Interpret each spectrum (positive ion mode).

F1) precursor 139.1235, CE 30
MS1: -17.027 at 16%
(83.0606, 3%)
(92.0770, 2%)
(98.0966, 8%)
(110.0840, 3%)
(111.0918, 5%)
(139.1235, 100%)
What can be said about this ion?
Ion formula C8H15N2+; adduct and structure open. Eluted at 2.3 min.
Assigned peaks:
139.1235 C8H15N2+ precursor
111.0918 C6H11N2+ loss of C2H4
98.0966 C6H12N+ loss of C2H3N
83.0606 C4H7N2+ loss of C4H8

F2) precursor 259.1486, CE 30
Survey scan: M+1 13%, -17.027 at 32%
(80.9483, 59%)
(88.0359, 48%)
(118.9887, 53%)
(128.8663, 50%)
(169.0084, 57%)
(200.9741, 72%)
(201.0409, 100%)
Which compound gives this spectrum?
Unassigned. Eluted at 2.3 min.

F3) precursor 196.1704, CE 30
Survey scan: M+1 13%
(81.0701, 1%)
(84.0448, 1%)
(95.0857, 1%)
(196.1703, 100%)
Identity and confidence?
Ion formula C12H22NO+; adduct and structure open. Eluted at 2.3 min.
Assigned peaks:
196.1703 C12H22NO+ precursor
95.0857 C7H11+ loss of C5H11NO
84.0448 C4H6NO+ loss of C8H16
81.0701 C6H9+ loss of C6H13NO

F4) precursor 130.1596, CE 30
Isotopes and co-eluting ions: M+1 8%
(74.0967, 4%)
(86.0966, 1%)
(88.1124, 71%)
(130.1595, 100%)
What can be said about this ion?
Ion formula C8H20N+; adduct and structure open. Eluted at 2.3 min.
Assigned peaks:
130.1595 C8H20N+ precursor
88.1124 C5H14N+ loss of C3H6
74.0967 C4H12N+ loss of C4H8

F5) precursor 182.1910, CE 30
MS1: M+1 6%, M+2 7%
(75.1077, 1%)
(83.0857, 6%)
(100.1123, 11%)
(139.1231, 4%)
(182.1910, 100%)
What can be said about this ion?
Ion formula C12H24N+; adduct and structure open. Eluted at 2.4 min.
Assigned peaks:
182.1910 C12H24N+ precursor
100.1123 C6H14N+ loss of C6H10
83.0857 C6H11+ loss of C6H13N

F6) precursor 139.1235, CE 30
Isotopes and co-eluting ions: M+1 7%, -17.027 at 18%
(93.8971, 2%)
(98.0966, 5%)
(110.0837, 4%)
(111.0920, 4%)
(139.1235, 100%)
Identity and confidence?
Ion formula C8H15N2+; adduct and structure open. Eluted at 2.3 min.
Assigned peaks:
139.1235 C8H15N2+ precursor
111.0920 C6H11N2+ loss of C2H4
98.0966 C6H12N+ loss of C2H3N

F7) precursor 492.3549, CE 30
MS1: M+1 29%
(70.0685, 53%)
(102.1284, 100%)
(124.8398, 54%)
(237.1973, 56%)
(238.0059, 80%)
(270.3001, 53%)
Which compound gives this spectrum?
Not annotated. Eluted at 2.4 min.

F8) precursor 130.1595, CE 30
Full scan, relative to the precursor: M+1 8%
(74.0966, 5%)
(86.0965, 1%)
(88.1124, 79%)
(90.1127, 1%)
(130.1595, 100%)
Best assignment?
Ion formula C8H20N+; adduct and structure open. Eluted at 2.5 min.
Assigned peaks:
130.1595 C8H20N+ precursor
88.1124 C5H14N+ loss of C3H6
74.0966 C4H12N+ loss of C4H8

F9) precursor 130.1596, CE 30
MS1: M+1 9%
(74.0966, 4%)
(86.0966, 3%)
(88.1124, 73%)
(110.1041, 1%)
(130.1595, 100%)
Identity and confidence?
Ion formula C8H20N+; adduct and structure open. Likely class: Organonitrogen compounds. Eluted at 2.3 min.
Assigned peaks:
130.1595 C8H20N+ precursor
88.1124 C5H14N+ loss of C3H6
74.0966 C4H12N+ loss of C4H8

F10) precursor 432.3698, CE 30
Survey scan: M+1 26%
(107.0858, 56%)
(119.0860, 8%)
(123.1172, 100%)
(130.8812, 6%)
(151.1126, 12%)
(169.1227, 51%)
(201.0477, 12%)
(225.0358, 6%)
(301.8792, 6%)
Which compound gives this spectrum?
Formula only (level 4): ion C24H50NO5+; adduct uncertain. Eluted at 2.3 min.
Assigned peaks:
169.1227 C10H17O2+
151.1126 C10H15O+
123.1172 C9H15+
119.0860 C9H11+
107.0858 C8H11+

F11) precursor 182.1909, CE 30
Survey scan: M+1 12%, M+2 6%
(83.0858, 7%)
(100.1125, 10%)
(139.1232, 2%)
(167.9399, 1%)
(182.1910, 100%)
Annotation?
Ion formula C12H24N+; adduct and structure open. Eluted at 2.4 min.
Assigned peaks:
182.1910 C12H24N+ precursor
100.1125 C6H14N+ loss of C6H10
83.0858 C6H11+ loss of C6H13N

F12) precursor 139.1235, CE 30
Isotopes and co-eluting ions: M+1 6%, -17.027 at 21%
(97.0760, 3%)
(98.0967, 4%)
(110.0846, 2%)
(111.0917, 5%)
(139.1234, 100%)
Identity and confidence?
Ion formula C8H15N2+; adduct and structure open. Eluted at 2.4 min.
Assigned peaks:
139.1234 C8H15N2+ precursor
111.0917 C6H11N2+ loss of C2H4
98.0967 C6H12N+ loss of C2H3N
97.0760 C5H9N2+ loss of C3H6

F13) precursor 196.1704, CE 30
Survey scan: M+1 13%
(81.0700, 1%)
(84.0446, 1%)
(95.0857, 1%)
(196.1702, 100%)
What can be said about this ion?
Ion formula C12H22NO+; adduct and structure open. Eluted at 2.5 min.
Assigned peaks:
196.1702 C12H22NO+ precursor
95.0857 C7H11+ loss of C5H11NO
84.0446 C4H6NO+ loss of C8H16
81.0700 C6H9+ loss of C6H13NO

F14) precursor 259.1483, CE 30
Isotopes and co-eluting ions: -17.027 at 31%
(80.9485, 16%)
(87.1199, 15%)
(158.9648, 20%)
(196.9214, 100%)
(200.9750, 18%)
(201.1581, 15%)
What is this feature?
Unassigned. Eluted at 2.4 min.

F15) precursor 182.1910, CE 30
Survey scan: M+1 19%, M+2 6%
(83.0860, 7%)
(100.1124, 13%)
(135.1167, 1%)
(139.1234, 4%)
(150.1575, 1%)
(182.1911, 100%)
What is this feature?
Ion formula C12H24N+; adduct and structure open. Eluted at 2.3 min.
Assigned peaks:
182.1911 C12H24N+ precursor
100.1124 C6H14N+ loss of C6H10
83.0860 C6H11+ loss of C6H13N

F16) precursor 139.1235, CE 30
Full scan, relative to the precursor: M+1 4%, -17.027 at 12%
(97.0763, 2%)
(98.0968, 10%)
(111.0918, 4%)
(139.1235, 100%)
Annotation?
Ion formula C8H15N2+; adduct and structure open. Eluted at 2.3 min.
Assigned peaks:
139.1235 C8H15N2+ precursor
111.0918 C6H11N2+ loss of C2H4
98.0968 C6H12N+ loss of C2H3N
97.0763 C5H9N2+ loss of C3H6

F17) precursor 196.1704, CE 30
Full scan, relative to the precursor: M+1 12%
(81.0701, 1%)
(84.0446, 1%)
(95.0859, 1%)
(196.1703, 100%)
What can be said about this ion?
Ion formula C12H22NO+; adduct and structure open. Eluted at 2.3 min.
Assigned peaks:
196.1703 C12H22NO+ precursor
95.0859 C7H11+ loss of C5H11NO
84.0446 C4H6NO+ loss of C8H16
81.0701 C6H9+ loss of C6H13NO

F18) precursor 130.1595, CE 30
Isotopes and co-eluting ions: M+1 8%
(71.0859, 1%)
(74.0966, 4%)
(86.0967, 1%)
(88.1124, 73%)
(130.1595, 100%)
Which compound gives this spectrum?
Ion formula C8H20N+; adduct and structure open. Eluted at 2.4 min.
Assigned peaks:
130.1595 C8H20N+ precursor
88.1124 C5H14N+ loss of C3H6
74.0966 C4H12N+ loss of C4H8

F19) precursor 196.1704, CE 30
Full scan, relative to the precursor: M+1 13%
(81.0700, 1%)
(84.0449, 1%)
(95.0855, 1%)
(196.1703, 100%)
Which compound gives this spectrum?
Ion formula C12H22NO+; adduct and structure open. Eluted at 2.4 min.
Assigned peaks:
196.1703 C12H22NO+ precursor
95.0855 C7H11+ loss of C5H11NO
84.0449 C4H6NO+ loss of C8H16
81.0700 C6H9+ loss of C6H13NO

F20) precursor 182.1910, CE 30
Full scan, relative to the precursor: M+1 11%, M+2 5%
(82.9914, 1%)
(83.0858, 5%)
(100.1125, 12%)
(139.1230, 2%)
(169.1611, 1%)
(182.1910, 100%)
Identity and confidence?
Ion formula C12H24N+; adduct and structure open. Eluted at 2.3 min.
Assigned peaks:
182.1910 C12H24N+ precursor
100.1125 C6H14N+ loss of C6H10
83.0858 C6H11+ loss of C6H13N

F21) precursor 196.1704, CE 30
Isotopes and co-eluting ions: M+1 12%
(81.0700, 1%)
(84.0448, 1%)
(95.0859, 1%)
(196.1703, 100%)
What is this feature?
Ion formula C12H22NO+; adduct and structure open. Eluted at 2.4 min.
Assigned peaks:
196.1703 C12H22NO+ precursor
95.0859 C7H11+ loss of C5H11NO
84.0448 C4H6NO+ loss of C8H16
81.0700 C6H9+ loss of C6H13NO

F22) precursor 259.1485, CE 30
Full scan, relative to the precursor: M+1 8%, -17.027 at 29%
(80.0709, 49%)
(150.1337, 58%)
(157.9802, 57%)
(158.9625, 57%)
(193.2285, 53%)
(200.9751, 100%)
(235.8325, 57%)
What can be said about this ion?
Not annotated. Eluted at 2.4 min.

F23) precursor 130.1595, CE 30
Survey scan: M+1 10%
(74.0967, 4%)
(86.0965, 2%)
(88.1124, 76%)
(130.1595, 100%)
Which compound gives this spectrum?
Ion formula C8H20N+; adduct and structure open. Likely class: Organonitrogen compounds. Eluted at 2.4 min.
Assigned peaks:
130.1595 C8H20N+ precursor
88.1124 C5H14N+ loss of C3H6
74.0967 C4H12N+ loss of C4H8

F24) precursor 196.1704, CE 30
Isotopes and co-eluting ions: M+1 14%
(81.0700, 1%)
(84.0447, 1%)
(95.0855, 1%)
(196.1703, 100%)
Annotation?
Ion formula C12H22NO+; adduct and structure open. Eluted at 2.4 min.
Assigned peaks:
196.1703 C12H22NO+ precursor
95.0855 C7H11+ loss of C5H11NO
84.0447 C4H6NO+ loss of C8H16
81.0700 C6H9+ loss of C6H13NO

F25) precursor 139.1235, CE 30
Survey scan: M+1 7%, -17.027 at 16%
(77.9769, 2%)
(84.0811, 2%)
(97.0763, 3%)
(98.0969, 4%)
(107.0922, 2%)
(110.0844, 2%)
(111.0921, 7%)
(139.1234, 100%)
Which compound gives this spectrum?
Ion formula C8H15N2+; adduct and structure open. Eluted at 2.4 min.
Assigned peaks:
139.1234 C8H15N2+ precursor
111.0921 C6H11N2+ loss of C2H4
98.0969 C6H12N+ loss of C2H3N
97.0763 C5H9N2+ loss of C3H6
84.0811 C5H10N+ loss of C3H5N

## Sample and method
Organism or sample type: Homo sapiens
Mass spectrometer: Thermo Q Exactive Plus Orbitrap
Time: time point 1
Material: jejunum lumen supernatant
Method: CSH, positive mode
Sample: factor: Time point 1
Project: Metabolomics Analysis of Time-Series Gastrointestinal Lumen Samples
